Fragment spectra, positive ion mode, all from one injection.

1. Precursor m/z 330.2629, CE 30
57.0709:9 [C4H9+]
69.0707:5 [C5H9+]
71.0863:6 [C5H11+]
81.0707:6 [C6H9+]
83.0862:7 [C6H11+]
95.0863:8 [C7H11+]
98.9844:93
101.0603:6 [C5H9O2+]
107.0859:6 [C8H11+]
109.1014:10 [C8H13+]
111.0444:10 [C6H7O2+]
121.1023:6 [C9H13+]
135.1176:5 [C10H15+]
193.1591:16
231.2113:13 [C17H27+ (loss of CH9NO4)]
277.2163:43 [C18H29O2+ (loss of 2 H2O + NH3)]
295.2274:100 [C18H31O3+ (loss of H2O + NH3)]
296.2311:13
Interpretation: Ion C18H36NO4+, likely [M+NH4]+ of C18H32O4; structure open. RT 15.0 min.

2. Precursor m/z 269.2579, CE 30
57.0705:13 [C4H9+]
61.0406:13
69.0708:24 [C5H9+]
71.0862:12 [C5H11+]
73.0403:78 [C2H5N2O+]
81.0707:11 [C6H9+]
83.0862:28 [C6H11+]
95.0863:12 [C7H11+]
97.1016:21 [C7H13+]
109.1016:10 [C8H13+]
111.1175:10 [C8H15+]
121.1013:10 [C9H13+]
123.1166:8 [C9H15+]
226.2538:75 [C15H32N+ (loss of HNCO)]
227.2547:6
251.2007:14
252.2306:7
269.2589:100 [C16H33N2O+ (precursor)]
Interpretation: Ion C16H33N2O+, likely [M+H]+ of C16H32N2O; structure open. RT 15.1 min.

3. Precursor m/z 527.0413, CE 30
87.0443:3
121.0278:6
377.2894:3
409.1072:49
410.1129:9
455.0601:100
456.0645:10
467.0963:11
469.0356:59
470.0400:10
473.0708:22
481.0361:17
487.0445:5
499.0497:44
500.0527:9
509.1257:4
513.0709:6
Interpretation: Unknown. RT 15.2 min.

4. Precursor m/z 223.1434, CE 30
73.0402:8 [C2H5N2O+]
149.0231:3
163.1128:100 [C11H15O+ (loss of CH4N2O)]
164.1152:6
Interpretation: The ion is C12H19N2O2+. RT 15.3 min.

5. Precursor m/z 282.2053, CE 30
57.0710:59 [C4H9+]
69.0709:22 [C5H9+]
70.0634:15
73.0402:12
81.0707:17 [C6H9+]
83.0861:20 [C6H11+]
95.0862:30 [C7H11+]
97.1017:12 [C7H13+]
109.1013:19 [C8H13+]
111.0444:13 [C6H7O2+]
121.1011:11 [C9H13+]
137.0964:13 [C9H13O+]
153.0544:100 [C8H9O3+]
179.1062:17
209.1174:10 [C12H17O3+ (loss of C4H11N)]
219.1749:12 [C15H23O+ (loss of CH5NO2)]
220.1773:19
221.1794:72
Interpretation: Ion C16H28NO3+, likely [M+NH4]+ of C16H24O3; structure open. RT 15.4 min.

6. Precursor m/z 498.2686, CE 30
57.0709:11 [C4H9+]
58.0659:3
83.0503:3
107.0492:100 [C7H7O+]
108.0520:3
121.0644:3
133.0851:4
149.0596:48 [C9H9O2+]
163.1109:3
175.0589:7 [C5H10F3O3+]
203.0543:98 [C7H6F3N4+]
204.0599:3
205.1229:4 [C13H17O2+]
219.1749:4
295.1172:5 [C14H14F3N4+]
323.1120:82 [C15H14F3N4O+]
324.1165:10
453.1319:3
Interpretation: Formula C24H34F3N5O3 ([M+H]+), rings plus double bonds: 9. No structure assigned. RT 15.4 min.

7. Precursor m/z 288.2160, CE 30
57.0709:15 [C4H9+]
69.0707:18 [C5H9+]
71.0863:13 [C5H11+]
81.0707:13 [C6H9+]
83.0862:19 [C6H11+]
88.0764:27
95.0865:32 [C7H11+]
97.1017:16 [C7H13+]
106.0872:36
107.0491:21 [C7H7O+]
109.1016:31 [C8H13+]
119.0852:100 [C9H11+]
121.1011:17 [C9H13+]
123.1167:40 [C9H15+]
135.0800:25 [C9H11O+]
139.1113:8 [C9H15O+]
191.1786:14
217.1942:16
Interpretation: The ion is C15H30NO4+. RT 15.5 min.

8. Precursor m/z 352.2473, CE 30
69.0707:5 [C5H9+]
74.0971:100 [C4H12N+]
81.0707:4 [C6H9+]
95.0863:6 [C7H11+]
109.1014:5 [C8H13+]
121.1023:3
123.0804:5 [C8H11O+]
142.1593:4
Interpretation: The ion is C20H34NO4+. RT 15.6 min.

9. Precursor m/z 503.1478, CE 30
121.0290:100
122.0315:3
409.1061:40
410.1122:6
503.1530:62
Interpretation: Unknown. RT 15.7 min.

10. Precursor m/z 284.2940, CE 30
57.0709:5 [C4H9+]
69.0707:8 [C5H9+]
70.1007:6
71.0863:4
81.0706:7 [C6H9+]
83.0862:9 [C6H11+]
95.0863:11 [C7H11+]
97.1018:9 [C7H13+]
109.1015:7 [C8H13+]
111.1177:4
121.1011:4 [C9H13+]
123.1166:4 [C9H15+]
135.1176:3
137.1330:3
226.2538:100 [C15H32N+ (loss of C3H6O)]
227.2551:6
235.1317:6
284.2972:14 [C18H38NO+ (precursor)]
Interpretation: Ion C18H38NO+, likely [M+H]+ of C18H37NO; structure open. RT 15.7 min.

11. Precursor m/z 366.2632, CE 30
55.0552:5 [C4H7+]
57.0709:9 [C4H9+]
60.0818:16
69.0707:5 [C5H9+]
71.0863:6 [C5H11+]
74.0970:100
81.0707:7 [C6H9+]
83.0862:10 [C6H11+]
88.0764:23
89.0605:5
95.0863:13 [C7H11+]
97.1017:10 [C7H13+]
109.1014:12 [C8H13+]
121.1023:9 [C9H13+]
123.1166:7 [C9H15+]
133.1011:6 [C10H13+]
149.1320:5
199.1704:20 [C12H23O2+]
Interpretation: The ion is C21H36NO4+. RT 15.7 min.

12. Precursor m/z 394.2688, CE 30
57.0705:3
69.0707:4
74.0971:3
88.0763:100 [C4H10NO+]
89.0605:6
95.0863:4 [C7H11+]
109.1014:5 [C8H13+]
123.0804:6 [C8H11O+]
219.1749:10 [C15H23O+]
247.1713:5
248.1731:3
376.2559:11
377.2616:7
Interpretation: Best ion formula, uncertain: C21H36N3O4+. RT 15.7 min.

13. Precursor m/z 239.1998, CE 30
59.0502:43 [C3H7O+]
67.0552:28 [C5H7+]
69.0707:40 [C5H9+]
81.0706:53 [C6H9+]
83.0860:41 [C6H11+]
89.0604:37
91.0551:44 [C7H7+]
95.0863:100 [C7H11+]
97.1018:38 [C7H13+]
105.0340:48
109.1014:79 [C8H13+]
121.1010:34 [C9H13+]
123.1166:53 [C9H15+]
163.0752:61
196.2072:30
203.1806:33 [C15H23+ (loss of 2 H2O)]
221.1891:32
225.0416:44
Interpretation: The ion is C15H27O2+. RT 15.7 min.

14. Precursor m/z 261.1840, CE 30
57.0707:23 [C4H9+]
69.0707:3
71.0863:4
95.0854:4 [C7H11+]
121.1011:3
123.1166:3
131.0486:12 [C9H7O+]
149.0603:13 [C9H9O2+]
179.1175:5
187.1104:8
205.1235:100 [C13H17O2+ (loss of C4H8)]
206.1269:5
243.2096:4
261.1855:80 [C17H25O2+ (precursor)]
Interpretation: Ion C17H25O2+, likely [M+H]+ of C17H24O2; structure open. RT 15.8 min.

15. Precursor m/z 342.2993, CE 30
57.0709:39 [C4H9+]
67.0552:16 [C5H7+]
69.0707:44 [C5H9+]
71.0863:41 [C5H11+]
81.0707:40 [C6H9+]
83.0862:26 [C6H11+]
95.0863:51 [C7H11+]
97.1017:37 [C7H13+]
105.0338:27 [C7H5O+]
107.0859:23 [C8H11+]
109.1014:35 [C8H13+]
121.1011:31 [C9H13+]
123.1166:38 [C9H15+]
163.0754:53
212.1530:15
240.2326:100 [C15H30NO+]
307.2602:17
329.1783:21
Interpretation: The ion is C20H40NO3+. RT 15.9 min.

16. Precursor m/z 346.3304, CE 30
56.0502:2 [C3H6N+]
57.0709:3 [C4H9+]
58.0659:3 [C3H8N+]
69.0707:2 [C5H9+]
71.0863:4 [C5H11+]
74.0609:5 [C3H8NO+]
81.0707:2 [C6H9+]
85.1018:2 [C6H13+]
88.0763:2 [C4H10NO+]
95.0863:2 [C7H11+]
97.1017:2 [C7H13+]
109.1014:2 [C8H13+]
118.0871:2 [C5H12NO2+]
122.0814:7 [C4H12NO3+]
298.3106:19 [C19H40NO+ (loss of CH4O2)]
299.0607:4
328.3190:2
346.3330:100 [C20H44NO3+ (precursor)]
Interpretation: The ion is C20H44NO3+. RT 16.0 min.
Chance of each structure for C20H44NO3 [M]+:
CCCCCCCCCCCCCCCC[N+](O)(CCO)CCO (in silico): 10%
none of these: 90%

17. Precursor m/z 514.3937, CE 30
55.0188:4 [C3H3O+]
57.0709:11 [C4H9+]
69.0707:5 [C5H9+]
71.0862:30 [C5H11+]
73.0657:5 [C4H9O+]
85.1018:21 [C6H13+]
87.0451:6 [C4H7O2+]
88.0763:4
89.0604:100 [C4H9O2+]
109.1014:4 [C8H13+]
115.0226:4
117.0918:5 [C6H13O2+]
127.1479:6 [C9H19+]
133.0863:47 [C6H13O3+]
143.0168:11
171.1749:5 [C11H23O+]
177.1110:8
429.9037:4
Interpretation: Ion C25H56NO9+, likely [M+NH4]+ of C25H52O9; structure open. RT 16.1 min.
Chance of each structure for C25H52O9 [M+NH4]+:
CCCCCCCCCOCCOCCOCCOCCOCCOCCOCCOCCO: 46%
CC(C)CCCCCCOCCOCCOCCOCCOCCOCCOCCOCCO (in silico): 3%
none of these: 51%

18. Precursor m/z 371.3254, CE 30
57.0708:4
71.0863:4 [C5H11+]
73.0473:5
91.0577:5
268.2642:100 [C17H34NO+]
269.2672:10
283.2632:6 [C18H35O2+ (loss of C3H8N2O)]
285.0079:5
Interpretation: The ion is C21H43N2O3+. RT 16.2 min.

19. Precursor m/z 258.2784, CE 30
57.0705:6 [C4H9+]
58.0660:26 [C3H8N+]
62.0609:3 [C2H8NO+]
69.0707:4 [C5H9+]
81.0707:6 [C6H9+]
83.0862:6 [C6H11+]
85.1018:3 [C6H13+]
95.0863:6 [C7H11+]
97.1017:4 [C7H13+]
109.1014:5 [C8H13+]
163.1485:5
180.1749:3
181.1583:3
208.1684:3
215.0396:4
226.1798:16
240.2686:4 [C16H34N+ (loss of H2O)]
258.2795:100 [C16H36NO+ (precursor)]
Interpretation: The ion is C16H36NO+. RT 16.3 min.

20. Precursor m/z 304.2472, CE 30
69.0707:26 [C5H9+]
71.0499:4
111.1176:100 [C8H15+]
112.1209:4
199.1706:6 [C12H23O2+]
Interpretation: The ion is C16H34NO4+. RT 16.3 min.

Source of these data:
Organism: Homo sapiens
MS platform: Agilent 6545 QTOF
Material: breast cancer cells
Genotype: KDM2B knockdown (shKDM2B)
Strain: MDA-MB-231
Extract: 80% methanol
Run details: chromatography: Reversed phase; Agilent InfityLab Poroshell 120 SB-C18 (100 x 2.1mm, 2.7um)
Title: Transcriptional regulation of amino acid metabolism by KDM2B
